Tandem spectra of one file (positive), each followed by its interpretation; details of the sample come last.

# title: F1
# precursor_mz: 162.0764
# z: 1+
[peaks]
  mass=58.0297, height=140 <C2H4NO+>
  mass=60.0453, height=469 <C2H6NO+>
  mass=84.0452, height=133 <C4H6NO+ (loss of C2H6O3)>
  mass=85.0292, height=456 <C4H5O2+ (loss of C2H7NO2)>
  mass=86.0244, height=372 <C3H4NO2+ (loss of C3H8O2)>
  mass=98.0607, height=239 <C5H8NO+ (loss of CH2O2 + H2O)>
  mass=116.0712, height=340 <C5H10NO2+ (loss of CH2O2)>
  mass=126.0556, height=251 <C6H8NO2+ (loss of 2 H2O)>
  mass=144.0660, height=999 <C6H10NO3+ (loss of H2O)>
  mass=162.0767, height=559 <C6H12NO4+ precursor>
Assignment: Ion formula C6H12NO4+; adduct and structure open. (p = 1.00). RT 873 s.
Chance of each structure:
2-amino-3,4,5,6-tetrahydroxyhexanal, NC(C=O)C(O)C(O)C(O)CO as [M+H-H2O]+: 11%
Glucosamine, NC1C(O)OC(CO)C(O)C1O as [M+H-H2O]+: 5%
3-amino-2,3-dideoxy-scyllo-inosose, NC1CC(=O)C(O)C(O)C1O as [M+H]+: 3%
not listed: 81%

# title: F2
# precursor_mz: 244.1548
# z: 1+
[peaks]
  mass=67.0551, height=377 <C5H7+>
  mass=81.0705, height=88 <C6H9+>
  mass=83.0861, height=64 <C6H11+>
  mass=90.0557, height=999 <C3H8NO2+>
  mass=109.1018, height=446 <C8H13+>
  mass=111.0446, height=65 <C6H7O2+>
  mass=119.0863, height=67 <C9H11+>
  mass=173.1177, height=181 <C9H17O3+ (loss of C3H5NO)>
  mass=198.1491, height=116 <C11H20NO2+ (loss of CH2O2)>
  mass=244.1551, height=71 <C12H22NO4+ precursor>
Assignment: Ion formula C12H22NO4+; adduct and structure open. Class: Carboxylic acids and derivatives. (p = 1.00). RT 889 s.

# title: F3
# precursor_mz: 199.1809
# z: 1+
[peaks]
  mass=72.0452, height=66 <C3H6NO+>
  mass=74.0973, height=999 <C4H12N+>
  mass=83.0862, height=59 <C6H11+>
  mass=100.0764, height=317 <C5H10NO+ (loss of C6H13N)>
  mass=121.0767, height=57
  mass=135.0921, height=62
  mass=146.9618, height=55
  mass=163.0869, height=90
  mass=181.0978, height=76
  mass=199.1811, height=369 <C11H23N2O+ precursor>
Assignment: Ion C11H23N2O+, likely [M+H]+ of C11H22N2O; structure open. Class: Organic carbonic acids and derivatives. (p = 0.97). RT 887 s.
Chance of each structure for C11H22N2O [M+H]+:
3-cyclohexyl-1,1-diethylurea, CCN(CC)C(=O)NC1CCCCC1: 17%
3-(cyclopentylmethyl)-1,1-diethylurea, CCN(CC)C(=O)NCC1CCCC1: 5%
not listed: 78%

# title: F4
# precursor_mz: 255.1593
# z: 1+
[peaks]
  mass=67.0550, height=325 <C5H7+>
  mass=69.0707, height=328 <C5H9+>
  mass=81.0707, height=563 <C6H9+>
  mass=95.0863, height=999 <C7H11+>
  mass=109.1019, height=508 <C8H13+>
  mass=157.0652, height=850 <C11H9O+ (loss of C3H14O3)>
  mass=197.0967, height=337
  mass=219.1749, height=249
  mass=237.1485, height=274
  mass=237.1859, height=655
Assignment: Ion formula C14H23O4+; adduct and structure open. (p = 0.93). RT 917 s.

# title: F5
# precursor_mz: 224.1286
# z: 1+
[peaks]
  mass=58.0661, height=134 <C3H8N+>
  mass=60.0817, height=74 <C3H10N+>
  mass=79.0550, height=185 <C6H7+>
  mass=81.0343, height=87 <C5H5O+>
  mass=91.0549, height=129 <C7H7+>
  mass=93.0706, height=552 <C7H9+>
  mass=121.0654, height=245 <C8H9O+>
  mass=165.0552, height=447 <C9H9O3+ (loss of C3H9N)>
  mass=207.1139, height=91
  mass=224.1288, height=999 <C12H18NO3+ precursor>
Assignment: Ion formula C12H18NO3+; adduct and structure open. (p = 1.00). RT 881 s.
Chance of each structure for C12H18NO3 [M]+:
tyrosine betaine, C[N+](C)(C)C(Cc1ccc(O)cc1)C(=O)O: 10%
C[N+](C)(C)CC(OC(=O)O)c1ccccc1 (in silico): 5%
not listed: 85%

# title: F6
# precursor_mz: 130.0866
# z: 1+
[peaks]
  mass=67.0552, height=35
  mass=74.0973, height=31
  mass=84.0816, height=999 <C5H10N+ (loss of CH2O2)>
  mass=85.0849, height=100
  mass=91.0548, height=32
  mass=95.0498, height=37
  mass=103.0549, height=227
  mass=112.0764, height=36
  mass=130.0868, height=460 <C6H12NO2+ precursor>
Assignment: Ion C6H12NO2+, likely [M+H]+ of C6H11NO2; structure open. (p = 0.91). RT 849 s.

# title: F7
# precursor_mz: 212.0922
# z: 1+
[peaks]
  mass=83.0863, height=175 <C6H11+>
  mass=88.0765, height=999 <C4H10NO+>
  mass=91.0549, height=350 <C7H7+>
  mass=95.0862, height=162 <C7H11+>
  mass=98.0608, height=480 <C5H8NO+>
  mass=177.1025, height=166
  mass=185.0713, height=155
  mass=194.0821, height=247 <C10H12NO3+ (loss of H2O)>
  mass=195.1140, height=201
  mass=212.0922, height=402 <C10H14NO4+ precursor>
Assignment: Ion formula C10H14NO4+; adduct and structure open. (p = 0.99). RT 880 s.

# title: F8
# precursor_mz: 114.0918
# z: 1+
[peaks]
  mass=68.0503, height=21 <C4H6N+ (loss of C2H6O)>
  mass=69.0343, height=13 <C4H5O+ (loss of C2H7N)>
  mass=69.0707, height=53 <C5H9+ (loss of CH3NO)>
  mass=70.0658, height=17 <C4H8N+ (loss of C2H4O)>
  mass=79.0550, height=52 <C6H7+ (loss of H2O + NH3)>
  mass=86.0608, height=24 <C4H8NO+ (loss of C2H4)>
  mass=96.0451, height=11
  mass=96.0815, height=50 <C6H10N+ (loss of H2O)>
  mass=97.0656, height=26 <C6H9O+ (loss of NH3)>
  mass=114.0920, height=999 <C6H12NO+ precursor>
Assignment: Ion formula C6H12NO+; adduct and structure open. (p = 1.00). RT 852 s.

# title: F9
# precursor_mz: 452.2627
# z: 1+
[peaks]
  mass=333.2043, height=81
  mass=334.2083, height=21
  mass=351.2155, height=73 <C18H32NaO5+>
  mass=352.2170, height=14
  mass=390.2627, height=250 <C21H37NNaO4+ (loss of CH2O3)>
  mass=391.2662, height=96
  mass=408.2359, height=27
  mass=434.2523, height=44 <C22H37NNaO6+ (loss of H2O)>
  mass=435.2563, height=14
  mass=452.2633, height=999 <C22H39NNaO7+ precursor>
Assignment: Ion C22H39NNaO7+, likely [M+Na]+ of C22H39NO7; structure open. (p = 0.99). RT 903 s.

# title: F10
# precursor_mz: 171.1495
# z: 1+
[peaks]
  mass=55.0552, height=76 <C4H7+>
  mass=72.0452, height=719 <C3H6NO+ (loss of C6H13N)>
  mass=83.0863, height=210 <C6H11+ (loss of C3H8N2O)>
  mass=89.0717, height=838 <C3H9N2O+ (loss of C6H10)>
  mass=98.0608, height=68 <C5H8NO+ (loss of C4H11N)>
  mass=111.0559, height=63
  mass=126.0556, height=408
  mass=144.0658, height=60
  mass=153.0661, height=93
  mass=171.1497, height=999 <C9H19N2O+ precursor>
Assignment: Ion C9H19N2O+, likely [M+H]+ of C9H18N2O; structure open. (p = 0.95). RT 873 s.
Chance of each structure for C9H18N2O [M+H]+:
3-Cyclohexyl-1,1-dimethylurea, CN(C)C(=O)NC1CCCCC1: 20%
not listed: 80%

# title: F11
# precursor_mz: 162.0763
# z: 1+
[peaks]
  mass=58.0297, height=181 <C2H4NO+>
  mass=60.0453, height=502 <C2H6NO+>
  mass=84.0452, height=117 <C4H6NO+ (loss of C2H6O3)>
  mass=85.0292, height=431 <C4H5O2+ (loss of C2H7NO2)>
  mass=86.0244, height=397 <C3H4NO2+ (loss of C3H8O2)>
  mass=98.0608, height=267 <C5H8NO+ (loss of CH2O2 + H2O)>
  mass=116.0712, height=301 <C5H10NO2+ (loss of CH2O2)>
  mass=126.0555, height=288 <C6H8NO2+ (loss of 2 H2O)>
  mass=144.0660, height=999 <C6H10NO3+ (loss of H2O)>
  mass=162.0767, height=541 <C6H12NO4+ precursor>
Assignment: Ion formula C6H12NO4+; adduct and structure open. (p = 1.00). RT 919 s.
Chance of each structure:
2-amino-3,4,5,6-tetrahydroxyhexanal, NC(C=O)C(O)C(O)C(O)CO as [M+H-H2O]+: 11%
Glucosamine, NC1C(O)OC(CO)C(O)C1O as [M+H-H2O]+: 5%
3-amino-2,3-dideoxy-scyllo-inosose, NC1CC(=O)C(O)C(O)C1O as [M+H]+: 3%
not listed: 81%

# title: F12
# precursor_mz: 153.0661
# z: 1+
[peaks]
  mass=80.0503, height=156 <C5H6N+ (loss of C2H3NO2)>
  mass=98.0608, height=102 <C5H8NO+ (loss of C2HNO)>
  mass=108.0451, height=699 <C6H6NO+ (loss of CH3NO)>
  mass=108.0814, height=87
  mass=125.0715, height=357 <C6H9N2O+ (loss of CO)>
  mass=126.0555, height=999 <C6H8NO2+ (loss of HCN)>
  mass=135.0556, height=140 <C7H7N2O+ (loss of H2O)>
  mass=135.0922, height=116
  mass=136.0762, height=245
  mass=153.0655, height=235 <C7H9N2O2+ precursor>
Assignment: Ion formula C7H9N2O2+; adduct and structure open. (p = 0.99). RT 842 s.

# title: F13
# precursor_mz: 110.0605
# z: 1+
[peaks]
  mass=55.0552, height=25 <C4H7+ (loss of C2HNO)>
  mass=65.0395, height=14 <C5H5+ (loss of CH3NO)>
  mass=67.0424, height=9
  mass=68.0504, height=13 <C4H6N+ (loss of C2H2O)>
  mass=69.0343, height=10 <C4H5O+ (loss of C2H3N)>
  mass=82.0660, height=36 <C5H8N+ (loss of CO)>
  mass=83.0500, height=55 <C5H7O+ (loss of HCN)>
  mass=83.0611, height=12
  mass=93.0453, height=13
  mass=110.0607, height=999 <C6H8NO+ precursor>
Assignment: Ion formula C6H8NO+; adduct and structure open. (p = 0.95). RT 876 s.

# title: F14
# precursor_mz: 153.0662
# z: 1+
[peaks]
  mass=80.0502, height=125 <C5H6N+ (loss of C2H3NO2)>
  mass=98.0609, height=97 <C5H8NO+ (loss of C2HNO)>
  mass=107.0611, height=123 <C6H7N2+ (loss of CH2O2)>
  mass=108.0451, height=682 <C6H6NO+ (loss of CH3NO)>
  mass=125.0715, height=366 <C6H9N2O+ (loss of CO)>
  mass=126.0555, height=999 <C6H8NO2+ (loss of HCN)>
  mass=135.0557, height=169 <C7H7N2O+ (loss of H2O)>
  mass=135.0920, height=110
  mass=136.0763, height=234
  mass=153.0657, height=244 <C7H9N2O2+ precursor>
Assignment: Ion formula C7H9N2O2+; adduct and structure open. (p = 0.99). RT 888 s.

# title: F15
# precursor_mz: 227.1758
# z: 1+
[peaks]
  mass=67.0549, height=66 <C5H7+>
  mass=83.0862, height=85 <C6H11+>
  mass=95.0865, height=114 <C7H11+>
  mass=96.0452, height=87 <C5H6NO+>
  mass=96.0818, height=99 <C6H10N+>
  mass=100.1128, height=999 <C6H14N+>
  mass=101.1160, height=66
  mass=114.0918, height=96 <C6H12NO+>
  mass=209.1659, height=227 <C12H21N2O+ (loss of H2O)>
  mass=227.1765, height=758 <C12H23N2O2+ precursor>
Assignment: Ion formula C12H23N2O2+; adduct and structure open. (p = 0.91). RT 880 s.

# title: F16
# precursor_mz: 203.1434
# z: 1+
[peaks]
  mass=95.0863, height=224 <C7H11+>
  mass=105.0706, height=249 <C8H9+ (loss of C6H10O)>
  mass=109.1018, height=154 <C8H13+ (loss of C6H6O)>
  mass=119.0861, height=230 <C9H11+ (loss of C5H8O)>
  mass=126.0557, height=218
  mass=144.0661, height=257
  mass=147.0809, height=201 <C10H11O+ (loss of C4H8)>
  mass=147.1172, height=344 <C11H15+ (loss of C3H4O)>
  mass=162.0766, height=234
  mass=203.1436, height=999 <C14H19O+ precursor>
Assignment: Ion formula C14H19O+; adduct and structure open. (p = 0.99). RT 899 s.

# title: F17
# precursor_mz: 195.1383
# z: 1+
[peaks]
  mass=81.0706, height=643 <C6H9+>
  mass=89.0605, height=999
  mass=93.0705, height=408 <C7H9+>
  mass=95.0863, height=419 <C7H11+>
  mass=113.9643, height=473
  mass=131.9745, height=383
  mass=135.1172, height=450 <C10H15+ (loss of C2H4O2)>
  mass=150.0919, height=366
  mass=168.1029, height=378
  mass=178.0866, height=526
Assignment: Ion formula C12H19O2+; adduct and structure open. (p = 1.00). RT 891 s.

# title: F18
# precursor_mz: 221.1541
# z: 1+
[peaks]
  mass=69.0708, height=571 <C5H9+>
  mass=81.0707, height=738 <C6H9+>
  mass=93.0707, height=564 <C7H9+>
  mass=95.0863, height=569 <C7H11+>
  mass=107.0862, height=656 <C8H11+>
  mass=119.0498, height=602 <C8H7O+>
  mass=119.0862, height=806 <C9H11+>
  mass=135.1173, height=999 <C10H15+ (loss of C4H6O2)>
  mass=161.1330, height=575 <C12H17+ (loss of C2H4O2)>
  mass=221.1543, height=728 <C14H21O2+ precursor>
Assignment: Ion formula C14H21O2+; adduct and structure open. (p = 1.00). RT 879 s.

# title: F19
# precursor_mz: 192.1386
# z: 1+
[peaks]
  mass=93.0706, height=180 <C7H9+ (loss of C5H9NO)>
  mass=105.0705, height=999 <C8H9+ (loss of C4H9NO)>
  mass=107.0861, height=194 <C8H11+ (loss of C4H7NO)>
  mass=122.0970, height=268 <C8H12N+ (loss of C4H6O)>
  mass=133.0654, height=854 <C9H9O+ (loss of C3H9N)>
  mass=133.1016, height=279 <C10H13+ (loss of C2H5NO)>
  mass=135.1173, height=767 <C10H15+ (loss of C2H3NO)>
  mass=161.0601, height=201
  mass=175.1487, height=297
  mass=192.1386, height=924 <C12H18NO+ precursor>
Assignment: Ion formula C12H18NO+; adduct and structure open. (p = 0.99). RT 884 s.

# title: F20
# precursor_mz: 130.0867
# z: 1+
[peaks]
  mass=67.0551, height=41 <C5H7+ (loss of CH5NO2)>
  mass=70.0660, height=41 <C4H8N+ (loss of C2H4O2)>
  mass=74.0973, height=42 <C4H12N+ (loss of C2O2)>
  mass=83.0500, height=38
  mass=84.0816, height=999 <C5H10N+ (loss of CH2O2)>
  mass=85.0848, height=91
  mass=95.0499, height=39
  mass=103.0549, height=52
  mass=112.0764, height=39
  mass=130.0868, height=513 <C6H12NO2+ precursor>
Assignment: Ion C6H12NO2+, likely [M+H]+ of C6H11NO2; structure open. (p = 0.91). RT 895 s.

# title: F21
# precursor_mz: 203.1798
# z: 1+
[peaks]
  mass=81.0707, height=346 <C6H9+>
  mass=95.0863, height=530 <C7H11+>
  mass=105.0706, height=432 <C8H9+ (loss of C7H14)>
  mass=107.0862, height=241 <C8H11+ (loss of C7H12)>
  mass=109.1019, height=703 <C8H13+ (loss of C7H10)>
  mass=119.0861, height=361 <C9H11+ (loss of C6H12)>
  mass=133.1018, height=333 <C10H13+ (loss of C5H10)>
  mass=147.1173, height=640 <C11H15+ (loss of C4H8)>
  mass=161.1330, height=221 <C12H17+ (loss of C3H6)>
  mass=203.1801, height=999 <C15H23+ precursor>
Assignment: Ion formula C15H23+; adduct and structure open. (p = 1.00). RT 912 s.

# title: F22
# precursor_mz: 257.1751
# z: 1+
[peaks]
  mass=71.0864, height=401 <C5H11+>
  mass=79.0550, height=426 <C6H7+>
  mass=95.0863, height=272 <C7H11+>
  mass=97.0656, height=393 <C6H9O+>
  mass=99.0812, height=425 <C6H11O+>
  mass=113.0603, height=183 <C6H9O2+>
  mass=123.0811, height=202 <C8H11O+>
  mass=193.1593, height=999 <C13H21O+ (loss of CH2O2 + H2O)>
  mass=221.1541, height=848 <C14H21O2+ (loss of 2 H2O)>
  mass=239.1645, height=435 <C14H23O3+ (loss of H2O)>
Assignment: Ion formula C14H25O4+; adduct and structure open. (p = 1.00). RT 908 s.

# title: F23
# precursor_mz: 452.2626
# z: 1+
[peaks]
  mass=142.0477, height=15 <C4H9NNaO3+>
  mass=318.2048, height=13 <C17H29NNaO3+>
  mass=333.2052, height=79 <C18H30NaO4+>
  mass=351.2159, height=71 <C18H32NaO5+>
  mass=352.2168, height=17
  mass=390.2636, height=138 <C21H37NNaO4+ (loss of CH2O3)>
  mass=391.2642, height=53
  mass=434.2551, height=78
  mass=435.2545, height=14
  mass=452.2629, height=999 <C22H39NNaO7+ precursor>
Assignment: Ion C22H39NNaO7+, likely [M+Na]+ of C22H39NO7; structure open. (p = 0.97). RT 858 s.

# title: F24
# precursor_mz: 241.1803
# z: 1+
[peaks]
  mass=69.0707, height=831 <C5H9+>
  mass=79.0549, height=343 <C6H7+>
  mass=81.0342, height=454 <C5H5O+>
  mass=81.0707, height=562 <C6H9+>
  mass=93.0706, height=421 <C7H9+>
  mass=95.0864, height=665 <C7H11+>
  mass=97.1019, height=519 <C7H13+>
  mass=107.0861, height=375 <C8H11+>
  mass=125.0966, height=453 <C8H13O+>
  mass=223.1696, height=999 <C14H23O2+ (loss of H2O)>
Assignment: Ion formula C14H25O3+; adduct and structure open. (p = 0.99). RT 893 s.

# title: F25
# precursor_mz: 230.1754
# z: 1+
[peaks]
  mass=57.0706, height=157 <C4H9+>
  mass=69.0342, height=168 <C4H5O+>
  mass=81.0341, height=162 <C5H5O+>
  mass=86.0607, height=999 <C4H8NO+>
  mass=88.0763, height=219 <C4H10NO+>
  mass=98.0607, height=313 <C5H8NO+>
  mass=104.0714, height=265 <C4H10NO2+>
  mass=144.0809, height=218
  mass=185.0714, height=158
  mass=213.0659, height=246
Assignment: Ion C12H24NO3+, likely [M+H]+ of C12H23NO3; structure open. (p = 0.97). RT 917 s.
Chance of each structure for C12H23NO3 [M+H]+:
GABA-C8:0, CCCCCCCC(=O)NCCCC(=O)O: 12%
not listed: 88%

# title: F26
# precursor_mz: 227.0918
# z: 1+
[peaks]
  mass=93.0706, height=53 <C7H9+>
  mass=100.1128, height=257
  mass=121.0653, height=108 <C8H9O+>
  mass=137.0605, height=71 <C8H9O2+ (loss of C3H6O3)>
  mass=149.0604, height=127 <C9H9O2+ (loss of C2H6O3)>
  mass=167.0708, height=999 <C9H11O3+ (loss of C2H4O2)>
  mass=168.0742, height=137
  mass=177.0553, height=296 <C10H9O3+ (loss of CH6O2)>
  mass=209.0788, height=73
  mass=213.0552, height=54
Assignment: Ion C11H15O5+, likely [M+H]+ of C11H14O5; structure open. (p = 0.96). RT 851 s.

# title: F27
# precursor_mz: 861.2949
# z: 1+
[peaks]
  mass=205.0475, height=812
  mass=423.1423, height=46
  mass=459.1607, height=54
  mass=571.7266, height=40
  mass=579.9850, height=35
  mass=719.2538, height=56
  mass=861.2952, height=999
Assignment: Not annotated. RT 875 s.

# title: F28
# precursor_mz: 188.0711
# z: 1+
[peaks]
  mass=81.0343, height=696 <C5H5O+>
  mass=83.0862, height=219
  mass=97.1020, height=393
  mass=118.0657, height=288 <C8H8N+ (loss of C3H2O2)>
  mass=125.0966, height=288
  mass=128.0709, height=298
  mass=129.0706, height=441 <C10H9+ (loss of CHNO2)>
  mass=146.0605, height=999 <C9H8NO+ (loss of C2H2O)>
  mass=161.0714, height=323
  mass=188.0708, height=901 <C11H10NO2+ precursor>
Assignment: Ion formula C11H10NO2+; adduct and structure open. (p = 1.00). RT 845 s.

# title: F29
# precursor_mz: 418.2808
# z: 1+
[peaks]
  mass=60.0454, height=390 <C2H6NO+>
  mass=88.0401, height=129 <C3H6NO2+>
  mass=93.0705, height=131 <C7H9+>
  mass=106.0505, height=999 <C3H8NO3+>
  mass=167.0709, height=191 <C9H11O3+>
  mass=181.0500, height=195 <C9H9O4+>
  mass=191.0706, height=168 <C11H11O3+>
  mass=277.2168, height=164 <C18H29O2+>
  mass=382.2599, height=421 <C21H36NO5+ (loss of 2 H2O)>
  mass=418.2781, height=148 <C21H40NO7+ precursor>
Assignment: Ion C21H40NO7+, likely [M+H]+ of C21H39NO7; structure open. Class: Carboxylic acids and derivatives. (p = 0.95). RT 860 s.

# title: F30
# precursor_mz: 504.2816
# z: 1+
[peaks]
  mass=81.0707, height=641 <C6H9+>
  mass=93.0707, height=959 <C7H9+>
  mass=95.0863, height=413 <C7H11+>
  mass=105.0702, height=467 <C8H9+>
  mass=107.0865, height=441 <C8H11+>
  mass=109.1019, height=644 <C8H13+>
  mass=111.0810, height=389 <C7H11O+>
  mass=135.1175, height=663 <C10H15+>
  mass=147.1176, height=552 <C11H15+>
  mass=203.1798, height=999 <C15H23+>
Assignment: Ion C24H42NO10+, likely [M+NH4]+ of C24H38O10; structure open. Class: Prenol lipids. (p = 0.94). RT 891 s.

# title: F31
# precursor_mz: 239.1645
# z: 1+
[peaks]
  mass=71.0864, height=299 <C5H11+>
  mass=95.0862, height=408 <C7H11+>
  mass=97.0655, height=888 <C6H9O+>
  mass=113.0603, height=464 <C6H9O2+>
  mass=125.0603, height=293 <C7H9O2+>
  mass=127.1123, height=308 <C8H15O+>
  mass=155.1070, height=289 <C9H15O2+ (loss of C5H8O)>
  mass=193.1593, height=999 <C13H21O+ (loss of CH2O2)>
  mass=221.1542, height=977 <C14H21O2+ (loss of H2O)>
  mass=239.1648, height=919 <C14H23O3+ precursor>
Assignment: Ion formula C14H23O3+; adduct and structure open. (p = 1.00). RT 898 s.

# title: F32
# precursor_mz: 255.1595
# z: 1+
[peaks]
  mass=67.0551, height=682 <C5H7+>
  mass=79.0552, height=999 <C6H7+>
  mass=81.0706, height=612 <C6H9+>
  mass=93.0705, height=930 <C7H9+>
  mass=95.0863, height=693 <C7H11+>
  mass=125.0965, height=674 <C8H13O+>
  mass=191.1438, height=963 <C13H19O+ (loss of CH2O2 + H2O)>
  mass=219.1384, height=737 <C14H19O2+ (loss of 2 H2O)>
  mass=237.1480, height=957
  mass=255.1608, height=644 <C14H23O4+ precursor>
Assignment: Ion formula C14H23O4+; adduct and structure open. (p = 0.99). RT 862 s.

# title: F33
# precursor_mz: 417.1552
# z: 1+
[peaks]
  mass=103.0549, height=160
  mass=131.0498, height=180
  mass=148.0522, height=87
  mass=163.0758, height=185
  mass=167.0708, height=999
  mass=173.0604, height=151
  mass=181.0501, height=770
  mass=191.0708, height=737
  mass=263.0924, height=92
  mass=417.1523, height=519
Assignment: No confident match or formula. RT 896 s.

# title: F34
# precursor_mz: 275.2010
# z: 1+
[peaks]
  mass=81.0707, height=135 <C6H9+>
  mass=91.0549, height=170 <C7H7+>
  mass=105.0705, height=282 <C8H9+>
  mass=119.0861, height=169 <C9H11+>
  mass=131.0862, height=106 <C10H11+>
  mass=133.1017, height=240 <C10H13+>
  mass=145.1016, height=117 <C11H13+>
  mass=147.1173, height=203 <C11H15+>
  mass=257.1902, height=105
  mass=275.2014, height=999 <C18H27O2+ precursor>
Assignment: Ion formula C18H27O2+; adduct and structure open. Class: Fatty Acyls. (p = 1.00). RT 915 s.

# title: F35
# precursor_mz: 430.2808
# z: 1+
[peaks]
  mass=74.0608, height=616 <C3H8NO+>
  mass=84.0815, height=300 <C5H10N+>
  mass=88.0764, height=239 <C4H10NO+>
  mass=102.0556, height=384 <C4H8NO2+>
  mass=118.0870, height=999 <C5H12NO2+>
  mass=120.0662, height=748 <C4H10NO3+>
  mass=167.0709, height=270 <C9H11O3+>
  mass=225.1102, height=246
  mass=394.2587, height=286
  mass=430.2819, height=370 <C22H40NO7+ precursor>
Assignment: Ion C22H40NO7+, likely [M+H]+ of C22H39NO7; structure open. (p = 0.82). RT 892 s.

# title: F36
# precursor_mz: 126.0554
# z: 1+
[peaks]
  mass=80.0502, height=38 <C5H6N+ (loss of CH2O2)>
  mass=81.0343, height=25 <C5H5O+ (loss of CH3NO)>
  mass=98.0606, height=13 <C5H8NO+ (loss of CO)>
  mass=108.0450, height=311 <C6H6NO+ (loss of H2O)>
  mass=109.0289, height=13 <C6H5O2+ (loss of NH3)>
  mass=109.0482, height=33
  mass=126.0555, height=999 <C6H8NO2+ precursor>
Assignment: Ion formula C6H8NO2+; adduct and structure open. (p = 1.00). RT 883 s.

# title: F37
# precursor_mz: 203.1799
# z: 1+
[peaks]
  mass=81.0707, height=262 <C6H9+>
  mass=95.0863, height=419 <C7H11+>
  mass=105.0706, height=365 <C8H9+ (loss of C7H14)>
  mass=109.1018, height=449 <C8H13+ (loss of C7H10)>
  mass=119.0861, height=389 <C9H11+ (loss of C6H12)>
  mass=133.1018, height=301 <C10H13+ (loss of C5H10)>
  mass=144.0662, height=299
  mass=147.1173, height=630 <C11H15+ (loss of C4H8)>
  mass=162.0768, height=304
  mass=203.1801, height=999 <C15H23+ precursor>
Assignment: Ion formula C15H23+; adduct and structure open. (p = 1.00). RT 865 s.

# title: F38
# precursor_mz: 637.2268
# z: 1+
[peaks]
  mass=107.0495, height=6 <C7H7O+>
  mass=410.1353, height=16 <C21H23NaO7+•>
  mass=411.1428, height=5
  mass=425.1226, height=41 <C21H22NaO8+>
  mass=426.1258, height=6
  mass=440.1456, height=158 <C22H25NaO8+•>
  mass=441.1473, height=46
  mass=637.2275, height=999 <C32H38NaO12+ precursor>
Assignment: Ion C32H38NaO12+, likely [M+Na]+ of C32H38O12; structure open. Class: Furanoid lignans. (p = 0.98). RT 896 s.
Chance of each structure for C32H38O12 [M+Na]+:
buddlenol C, COc1cc(C(O)C(CO)Oc2c(OC)cc(C3OCC4C(c5cc(OC)c(O)c(OC)c5)OCC34)cc2OC)ccc1O: 43%
COc1cc(C(O)C(OC)Oc2c(OC)cc(C3OCC4C(c5cc(OC)c(O)c(OC)c5)OCC34)cc2OC)ccc1O: 11%
COc1cc(C2OCC3C(c4cc(OC)c(OC(CO)C(O)c5cccc(O)c5OC)c(OC)c4)OCC23)cc(OC)c1O: 7%
COc1ccc(C(O)C(CO)Oc2c(OC)cc(C3OCC4C(c5cc(OC)c(O)c(OC)c5)OCC34)cc2OC)cc1O: 7%
COc1cc(C(O)C(CO)Oc2c(OC)cc(C3OC(c4cc(OC)c(O)c(OC)c4)C4COCC34)cc2OC)ccc1O: 3%
not listed: 29%

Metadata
Sample origin: Cyrtopodium glutiniferum
Acquired on: Q Exactive Plus
Preparation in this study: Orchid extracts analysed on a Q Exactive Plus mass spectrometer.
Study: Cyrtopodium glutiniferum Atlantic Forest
